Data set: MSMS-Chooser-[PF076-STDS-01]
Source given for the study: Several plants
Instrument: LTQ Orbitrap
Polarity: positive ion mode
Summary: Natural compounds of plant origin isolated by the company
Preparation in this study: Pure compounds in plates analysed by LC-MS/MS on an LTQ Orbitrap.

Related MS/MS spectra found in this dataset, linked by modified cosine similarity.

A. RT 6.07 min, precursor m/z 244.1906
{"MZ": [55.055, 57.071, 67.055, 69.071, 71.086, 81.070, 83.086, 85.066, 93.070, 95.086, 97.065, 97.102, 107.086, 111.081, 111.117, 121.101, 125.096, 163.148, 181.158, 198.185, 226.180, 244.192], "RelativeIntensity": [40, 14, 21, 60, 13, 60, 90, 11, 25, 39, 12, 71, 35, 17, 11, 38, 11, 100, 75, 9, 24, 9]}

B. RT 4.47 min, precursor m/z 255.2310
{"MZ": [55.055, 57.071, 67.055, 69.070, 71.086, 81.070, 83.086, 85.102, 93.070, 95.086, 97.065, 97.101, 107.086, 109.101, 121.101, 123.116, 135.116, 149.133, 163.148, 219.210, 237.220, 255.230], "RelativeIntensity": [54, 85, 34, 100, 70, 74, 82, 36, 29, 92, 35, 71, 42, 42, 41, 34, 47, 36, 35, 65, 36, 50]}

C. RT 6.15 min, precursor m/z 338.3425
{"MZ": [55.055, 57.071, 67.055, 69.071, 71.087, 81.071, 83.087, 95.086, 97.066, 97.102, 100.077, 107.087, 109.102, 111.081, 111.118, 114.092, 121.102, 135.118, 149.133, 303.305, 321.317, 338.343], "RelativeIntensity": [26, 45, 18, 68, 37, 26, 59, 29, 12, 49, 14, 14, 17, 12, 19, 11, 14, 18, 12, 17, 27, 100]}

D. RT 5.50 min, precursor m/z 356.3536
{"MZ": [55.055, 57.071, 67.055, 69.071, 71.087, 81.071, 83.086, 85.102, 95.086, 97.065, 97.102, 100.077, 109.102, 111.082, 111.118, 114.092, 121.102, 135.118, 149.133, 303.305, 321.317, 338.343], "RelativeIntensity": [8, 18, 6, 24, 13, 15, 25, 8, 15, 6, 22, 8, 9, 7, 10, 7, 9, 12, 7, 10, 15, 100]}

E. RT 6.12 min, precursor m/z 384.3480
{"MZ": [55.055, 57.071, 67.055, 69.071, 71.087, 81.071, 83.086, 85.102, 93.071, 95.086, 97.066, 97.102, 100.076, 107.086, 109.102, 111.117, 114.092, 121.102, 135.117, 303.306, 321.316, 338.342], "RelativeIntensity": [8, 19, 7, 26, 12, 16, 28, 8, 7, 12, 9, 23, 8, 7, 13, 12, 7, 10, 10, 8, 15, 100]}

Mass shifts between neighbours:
E = C +CH2O2 (46.006)
D = C +H2O (18.011)
E = A +C10H20 (140.157)
D = B +C6H15N (101.123)

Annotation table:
C: Main product ions: 97.102 C7H13+, 95.086 C7H11+, 83.087 C6H11+, 71.087 C5H11+, 69.071 C5H9+, 57.071 C4H9+. [M+H]+ of FA 22:1 amide, C22H43NO; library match, given at the level the spectrum supports. Co-elutes with E, which gives this ion as a fragment: possibly formed in the source.
E: Fragments: 338.342 C22H44NO+, 83.086 C6H11+, 69.071 C5H9+. Likely formula C23H45NO3 ([M+H]+, ion C23H46NO3+).
D: Main product ions: 338.343 C22H44NO+, 83.086 C6H11+. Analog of FA 22:1; mass difference +17.0265, +H3N. 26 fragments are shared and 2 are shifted. That gives C22H46NO2+. Likely change: ammonia added, most simply the ammonium adduct of the same compound. Treat the relationship as a lead only.
A: The ion is C13H26NO3+. Likely class: Fatty Acyls.
B: The ion is C16H31O2+.
